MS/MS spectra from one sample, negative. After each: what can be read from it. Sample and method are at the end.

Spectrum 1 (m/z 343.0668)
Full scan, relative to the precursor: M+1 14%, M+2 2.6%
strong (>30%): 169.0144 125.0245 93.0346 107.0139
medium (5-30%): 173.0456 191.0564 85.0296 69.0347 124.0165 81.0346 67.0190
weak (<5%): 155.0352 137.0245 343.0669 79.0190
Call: The ion is C14H15O10-. Likely class: Organooxygen compounds. Confidence 1.00. RT 129 s. Energy setting: 60.
Peak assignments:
m/z 67.0190 C4H3O-
m/z 69.0347 C4H5O-
m/z 79.0190 C5H3O-
m/z 81.0346 C5H5O-
m/z 85.0296 C4H5O2-
m/z 93.0346 C6H5O-
m/z 125.0245 C6H5O3-
m/z 137.0245 C7H5O3-
m/z 155.0352 C7H7O4- loss of C7H8O6
m/z 169.0144 C7H5O5- loss of C7H10O5
m/z 173.0456 C7H9O5- loss of C7H6O5
m/z 191.0564 C7H11O6- loss of C7H4O4
m/z 343.0669 precursor

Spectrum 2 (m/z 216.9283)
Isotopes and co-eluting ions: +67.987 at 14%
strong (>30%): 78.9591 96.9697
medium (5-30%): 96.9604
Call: No annotation. RT 104 s. Energy setting: 60.

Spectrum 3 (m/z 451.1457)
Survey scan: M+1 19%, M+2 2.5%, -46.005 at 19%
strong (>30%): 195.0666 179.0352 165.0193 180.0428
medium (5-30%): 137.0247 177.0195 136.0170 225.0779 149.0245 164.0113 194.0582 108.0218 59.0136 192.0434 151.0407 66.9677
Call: The ion is C18H27O13-. Confidence 0.99. RT 124 s. Energy setting: 60.
Peak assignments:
m/z 59.0136 C2H3O2-
m/z 108.0218 C6H4O2-•
m/z 136.0170 C7H4O3-•
m/z 137.0247 C7H5O3-
m/z 149.0245 C8H5O3-
m/z 151.0407 C8H7O3-
m/z 165.0193 C8H5O4-
m/z 177.0195 C9H5O4-
m/z 179.0352 C9H7O4-
m/z 180.0428 C9H8O4-•
m/z 194.0582 C10H10O4-•
m/z 195.0666 C10H11O4-
m/z 225.0779 C11H13O5-

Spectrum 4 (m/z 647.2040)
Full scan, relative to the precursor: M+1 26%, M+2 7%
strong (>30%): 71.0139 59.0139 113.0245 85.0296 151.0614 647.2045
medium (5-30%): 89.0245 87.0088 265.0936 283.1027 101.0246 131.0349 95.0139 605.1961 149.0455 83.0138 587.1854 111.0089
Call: C24H39O20-; most likely C24H40O20 as [M-H]-. No structure assigned. Confidence 0.96. RT 103 s. Energy setting: 60.
Peak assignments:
m/z 59.0139 C2H3O2-
m/z 71.0139 C3H3O2-
m/z 83.0138 C4H3O2-
m/z 85.0296 C4H5O2-
m/z 87.0088 C3H3O3-
m/z 89.0245 C3H5O3-
m/z 95.0139 C5H3O2-
m/z 101.0246 C4H5O3-
m/z 111.0089 C5H3O3-
m/z 113.0245 C5H5O3-
m/z 131.0349 C5H7O4-
m/z 149.0455 C5H9O5-
m/z 151.0614 C5H11O5-
m/z 265.0936 C10H17O8-
m/z 283.1027 C10H19O9-
m/z 647.2045 precursor

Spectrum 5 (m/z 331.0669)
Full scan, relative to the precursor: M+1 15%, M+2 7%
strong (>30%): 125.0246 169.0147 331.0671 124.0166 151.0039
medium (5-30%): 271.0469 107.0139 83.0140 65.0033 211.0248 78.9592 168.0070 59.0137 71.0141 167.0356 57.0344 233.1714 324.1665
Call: The ion is C13H15O10-. Confidence 1.00. RT 94 s. Energy setting: 60.
Peak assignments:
m/z 57.0344 C3H5O-
m/z 59.0137 C2H3O2-
m/z 65.0033 C4HO-
m/z 71.0141 C3H3O2-
m/z 83.0140 C4H3O2-
m/z 124.0166 C6H4O3-•
m/z 125.0246 C6H5O3-
m/z 167.0356 C8H7O4- loss of C5H8O6
m/z 169.0147 C7H5O5- loss of C6H10O5
m/z 211.0248 C9H7O6- loss of C4H8O4
m/z 271.0469 C11H11O8- loss of C2H4O2
m/z 331.0671 precursor

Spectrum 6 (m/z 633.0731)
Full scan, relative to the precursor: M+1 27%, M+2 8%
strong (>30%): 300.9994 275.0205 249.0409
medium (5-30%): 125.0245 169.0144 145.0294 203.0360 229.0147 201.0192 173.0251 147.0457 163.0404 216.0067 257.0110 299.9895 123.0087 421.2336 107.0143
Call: C27H21O18-; most likely C27H22O18 as [M-H]-. No structure assigned. Likely class: Tannins. Confidence 0.96. RT 113 s. Energy setting: 60.
Peak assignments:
m/z 125.0245 C6H5O3-
m/z 145.0294 C9H5O2-
m/z 147.0457 C9H7O2-
m/z 163.0404 C9H7O3-
m/z 169.0144 C7H5O5-
m/z 203.0360 C11H7O4-
m/z 249.0409 C12H9O6-
m/z 275.0205 C13H7O7-

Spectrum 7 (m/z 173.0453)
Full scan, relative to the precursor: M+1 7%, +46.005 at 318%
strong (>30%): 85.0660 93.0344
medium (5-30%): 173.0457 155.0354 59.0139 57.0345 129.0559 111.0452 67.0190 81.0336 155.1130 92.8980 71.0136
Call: The ion is C7H9O5-. Confidence 1.00. RT 109 s. Energy setting: 60.
Peak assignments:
m/z 57.0345 C3H5O- loss of C4H4O4
m/z 59.0139 C2H3O2- loss of C5H6O3
m/z 67.0190 C4H3O- loss of C3H6O4
m/z 71.0136 C3H3O2- loss of C4H6O3
m/z 85.0660 C5H9O- loss of C2O4
m/z 93.0344 C6H5O- loss of CH4O4
m/z 111.0452 C6H7O2- loss of CH2O3
m/z 129.0559 C6H9O3- loss of CO2
m/z 155.0354 C7H7O4- loss of H2O
m/z 173.0457 precursor

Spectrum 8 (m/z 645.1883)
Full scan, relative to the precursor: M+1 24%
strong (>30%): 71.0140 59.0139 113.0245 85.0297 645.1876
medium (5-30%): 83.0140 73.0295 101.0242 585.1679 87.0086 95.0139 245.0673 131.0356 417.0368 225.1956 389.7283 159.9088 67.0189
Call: Tentative composition C24H37O20-. Confidence 0.74. RT 95 s. Energy setting: 60.
Peak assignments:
m/z 59.0139 C2H3O2-
m/z 67.0189 C4H3O-
m/z 71.0140 C3H3O2-
m/z 73.0295 C3H5O2-
m/z 83.0140 C4H3O2-
m/z 85.0297 C4H5O2-
m/z 87.0086 C3H3O3-
m/z 95.0139 C5H3O2-
m/z 101.0242 C4H5O3-
m/z 113.0245 C5H5O3-
m/z 131.0356 C5H7O4-
m/z 245.0673 C10H13O7-
m/z 417.0368 C8H17O19-
m/z 585.1679 C22H33O18- loss of C2H4O2
m/z 645.1876 precursor

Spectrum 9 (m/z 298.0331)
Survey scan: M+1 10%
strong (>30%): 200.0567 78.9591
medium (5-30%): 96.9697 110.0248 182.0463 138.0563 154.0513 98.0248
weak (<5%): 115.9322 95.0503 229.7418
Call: Tentative composition C8H13NO9P-. Confidence 0.62. RT 89 s. Energy setting: 60.
Peak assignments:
m/z 78.9591 O3P-
m/z 95.0503 C6H7O-
m/z 96.9697 H2O4P-
m/z 98.0248 C4H4NO2-
m/z 110.0248 C5H4NO2- loss of C3H9O7P
m/z 138.0563 C7H8NO2- loss of CH5O7P
m/z 154.0513 C7H8NO3- loss of CH5O6P
m/z 200.0567 C8H10NO5- loss of H3PO4

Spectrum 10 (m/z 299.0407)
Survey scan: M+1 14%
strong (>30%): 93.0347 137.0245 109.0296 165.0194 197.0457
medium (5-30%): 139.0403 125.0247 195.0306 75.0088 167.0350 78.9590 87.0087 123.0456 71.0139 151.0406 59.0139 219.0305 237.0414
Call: C12H11O9-; most likely C12H12O9 as [M-H]-. No structure assigned. Confidence 0.99. RT 119 s. Energy setting: 60.
Peak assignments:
m/z 59.0139 C2H3O2-
m/z 71.0139 C3H3O2-
m/z 75.0088 C2H3O3-
m/z 87.0087 C3H3O3-
m/z 93.0347 C6H5O-
m/z 109.0296 C6H5O2- loss of C6H6O7
m/z 123.0456 C7H7O2- loss of C5H4O7
m/z 125.0247 C6H5O3- loss of C6H6O6
m/z 137.0245 C7H5O3- loss of C5H6O6
m/z 139.0403 C7H7O3- loss of C5H4O6
m/z 151.0406 C8H7O3- loss of C4H4O6
m/z 165.0194 C8H5O4- loss of C4H6O5
m/z 167.0350 C8H7O4- loss of C4H4O5
m/z 195.0306 C9H7O5- loss of C3H4O4
m/z 197.0457 C9H9O5- loss of C3H2O4
m/z 219.0305 C11H7O5- loss of CH4O4
m/z 237.0414 C11H9O6- loss of CH2O3

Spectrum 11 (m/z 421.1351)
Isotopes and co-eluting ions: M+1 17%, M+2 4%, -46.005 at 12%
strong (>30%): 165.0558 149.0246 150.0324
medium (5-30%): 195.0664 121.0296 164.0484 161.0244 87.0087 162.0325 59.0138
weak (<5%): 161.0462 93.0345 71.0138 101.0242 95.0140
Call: The ion is C17H25O12-. Likely class: Organooxygen compounds. Confidence 0.99. RT 108 s. Energy setting: 60.
Peak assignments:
m/z 59.0138 C2H3O2-
m/z 71.0138 C3H3O2-
m/z 87.0087 C3H3O3-
m/z 93.0345 C6H5O-
m/z 95.0140 C5H3O2-
m/z 101.0242 C4H5O3-
m/z 121.0296 C7H5O2-
m/z 149.0246 C8H5O3-
m/z 150.0324 C8H6O3-•
m/z 161.0244 C9H5O3-
m/z 161.0462 C6H9O5-
m/z 164.0484 C9H8O3-•
m/z 165.0558 C9H9O3-
m/z 195.0664 C10H11O4-

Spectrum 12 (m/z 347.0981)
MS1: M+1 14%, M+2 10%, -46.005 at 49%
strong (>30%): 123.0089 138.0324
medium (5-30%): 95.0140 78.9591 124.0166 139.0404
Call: The ion is C14H19O10-. Likely class: Organooxygen compounds. Confidence 1.00. RT 122 s. Energy setting: 60.
Peak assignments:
m/z 95.0140 C5H3O2-
m/z 138.0324 C7H6O3-•
m/z 139.0404 C7H7O3-

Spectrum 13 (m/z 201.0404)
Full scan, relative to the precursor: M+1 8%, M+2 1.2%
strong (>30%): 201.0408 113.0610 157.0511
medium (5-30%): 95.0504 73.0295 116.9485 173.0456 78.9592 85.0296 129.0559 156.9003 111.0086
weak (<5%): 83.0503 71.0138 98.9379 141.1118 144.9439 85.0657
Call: C8H9O6-; most likely C8H10O6 as [M-H]-. No structure assigned. Confidence 0.80. RT 101 s. Energy setting: 60.
Structure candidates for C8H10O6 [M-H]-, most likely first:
pent-1-ene-1,2,4-tricarboxylic acid, CC(CC(=CC(=O)O)C(=O)O)C(=O)O, p=18%
CC(C(=O)O)C1(C(=O)O)CCC(=O)O1 (in silico), p=6%
none of these, p=76%
Peak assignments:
m/z 71.0138 C3H3O2- loss of C5H6O4
m/z 73.0295 C3H5O2- loss of C5H4O4
m/z 83.0503 C5H7O- loss of C3H2O5
m/z 85.0296 C4H5O2- loss of C4H4O4
m/z 85.0657 C5H9O- loss of C3O5
m/z 95.0504 C6H7O- loss of C2H2O5
m/z 111.0086 C5H3O3- loss of C3H6O3
m/z 113.0610 C6H9O2- loss of C2O4
m/z 129.0559 C6H9O3- loss of C2O3
m/z 157.0511 C7H9O4- loss of CO2
m/z 173.0456 C7H9O5- loss of CO
m/z 201.0408 precursor

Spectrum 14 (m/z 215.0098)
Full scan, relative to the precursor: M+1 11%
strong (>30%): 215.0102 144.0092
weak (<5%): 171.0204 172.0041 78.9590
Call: C10H3N2O4-; most likely C10H4N2O4 as [M-H]-. No structure assigned. Confidence 0.99. RT 123 s. Energy setting: 60.
Structure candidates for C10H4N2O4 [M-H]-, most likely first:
pyrrolo[3,4-f]isoindole-1,3,5,7-tetrone, O=c1[nH]c(=O)c2cc3c(=O)[nH]c(=O)c3cc12, p=49%
pyrrolo[3,4-e]isoindole-1,3,6,8-tetrone, O=c1[nH]c(=O)c2c1ccc1c(=O)[nH]c(=O)c12, p=11%
3,5-diiminofuro[3,4-f][2]benzofuran-1,7-dione, N=c1oc(=O)c2cc3c(=O)oc(=N)c3cc12, p=4%
none of these, p=36%

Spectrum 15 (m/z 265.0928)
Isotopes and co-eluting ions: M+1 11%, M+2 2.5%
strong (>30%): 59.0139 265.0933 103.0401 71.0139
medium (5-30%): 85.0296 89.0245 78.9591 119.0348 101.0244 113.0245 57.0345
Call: C10H17O8-; most likely C10H18O8 as [M-H]-. No structure assigned. Confidence 0.99. RT 110 s. Energy setting: 60.
Structure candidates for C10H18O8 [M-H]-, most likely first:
CC(C)(OC1OC(CO)C(O)C(O)C1O)C(=O)O, p=23%
none of these, p=77%
Peak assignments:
m/z 57.0345 C3H5O-
m/z 59.0139 C2H3O2-
m/z 71.0139 C3H3O2- loss of C7H14O6
m/z 85.0296 C4H5O2- loss of C6H12O6
m/z 89.0245 C3H5O3- loss of C7H12O5
m/z 101.0244 C4H5O3- loss of C6H12O5
m/z 103.0401 C4H7O3- loss of C6H10O5
m/z 113.0245 C5H5O3- loss of C5H12O5
m/z 119.0348 C4H7O4- loss of C6H10O4
m/z 265.0933 precursor

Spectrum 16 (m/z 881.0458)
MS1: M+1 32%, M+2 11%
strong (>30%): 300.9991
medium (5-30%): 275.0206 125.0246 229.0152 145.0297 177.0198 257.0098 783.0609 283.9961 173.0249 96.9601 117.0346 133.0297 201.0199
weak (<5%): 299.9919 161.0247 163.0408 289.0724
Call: Unknown. RT 119 s. Energy setting: 60.

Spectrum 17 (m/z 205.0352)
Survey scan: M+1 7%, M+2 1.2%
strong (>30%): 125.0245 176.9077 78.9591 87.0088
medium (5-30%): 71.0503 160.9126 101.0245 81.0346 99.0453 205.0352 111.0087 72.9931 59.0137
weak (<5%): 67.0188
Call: C7H9O7-; most likely C7H10O7 as [M-H]-. No structure assigned. Likely class: Carboxylic acids and derivatives. Confidence 1.00. RT 103 s. Energy setting: 60.
Structure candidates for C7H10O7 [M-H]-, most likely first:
2-methylcitrate, CC(C(=O)O)C(O)(CC(=O)O)C(=O)O, p=8%
Homocitric acid, O=C(O)CCC(O)(CC(=O)O)C(=O)O, p=8%
2-methylisocitrate, CC(O)(C(=O)O)C(CC(=O)O)C(=O)O, p=6%
3-(carboxymethyl)-3-hydroxypentanedioic acid, O=C(O)CC(O)(CC(=O)O)CC(=O)O, p=3%
none of these, p=75%
Peak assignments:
m/z 59.0137 C2H3O2- loss of C5H6O5
m/z 67.0188 C4H3O- loss of C3H6O6
m/z 71.0503 C4H7O- loss of C3H2O6
m/z 72.9931 C2HO3- loss of C5H8O4
m/z 81.0346 C5H5O- loss of C2H4O6
m/z 87.0088 C3H3O3- loss of C4H6O4
m/z 99.0453 C5H7O2- loss of C2H2O5
m/z 101.0245 C4H5O3- loss of C3H4O4
m/z 111.0087 C5H3O3- loss of C2H6O4
m/z 125.0245 C6H5O3- loss of CH4O4
m/z 205.0352 precursor

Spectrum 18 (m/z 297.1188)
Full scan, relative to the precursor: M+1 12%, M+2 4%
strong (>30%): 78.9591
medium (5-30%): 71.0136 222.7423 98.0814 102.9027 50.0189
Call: No annotation. RT 113 s. Energy setting: 60.

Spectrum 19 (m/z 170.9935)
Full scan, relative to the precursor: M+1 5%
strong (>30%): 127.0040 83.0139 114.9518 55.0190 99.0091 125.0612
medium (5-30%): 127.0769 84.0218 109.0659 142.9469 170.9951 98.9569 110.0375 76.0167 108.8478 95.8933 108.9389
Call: C6H3O6-; most likely C6H4O6 as [M-H]-. No structure assigned. Confidence 0.96. RT 91 s. Energy setting: 60.
Peak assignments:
m/z 55.0190 C3H3O- loss of C3O5
m/z 83.0139 C4H3O2- loss of C2O4
m/z 99.0091 C4H3O3- loss of C2O3
m/z 127.0040 C5H3O4- loss of CO2
m/z 170.9951 precursor

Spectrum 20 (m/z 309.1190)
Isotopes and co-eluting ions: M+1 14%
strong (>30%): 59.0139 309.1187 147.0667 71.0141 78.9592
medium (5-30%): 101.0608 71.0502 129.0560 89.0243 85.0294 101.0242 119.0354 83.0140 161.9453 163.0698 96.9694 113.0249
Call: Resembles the [M-H]- spectrum of Trehalose (OCC1OC(OC2OC(CO)C(O)C(O)C2O)C(O)C(O)C1O, m/z 341.1089); the precursor differs by -O2. (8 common, 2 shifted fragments) Likely C12H22O9, observed as [M-H]-. The link is tentative. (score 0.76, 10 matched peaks). RT 105 s. Energy setting: 60.
Peak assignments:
m/z 59.0139 C2H3O2-
m/z 71.0141 C3H3O2-
m/z 83.0140 C4H3O2-
m/z 85.0294 C4H5O2-
m/z 89.0243 C3H5O3-
m/z 101.0242 C4H5O3-
m/z 113.0249 C5H5O3- loss of C7H16O6
m/z 119.0354 C4H7O4- loss of C8H14O5
m/z 129.0560 C6H9O3- loss of C6H12O6
m/z 147.0667 C6H11O4- loss of C6H10O5
m/z 309.1187 precursor

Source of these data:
Species: Quercus ilex
Instrument: Thermo Q Exactive Orbitrap
Time: day 12
Method: negative mode
Material: leaf
Treatment: control (watered, not inoculated)
Sample: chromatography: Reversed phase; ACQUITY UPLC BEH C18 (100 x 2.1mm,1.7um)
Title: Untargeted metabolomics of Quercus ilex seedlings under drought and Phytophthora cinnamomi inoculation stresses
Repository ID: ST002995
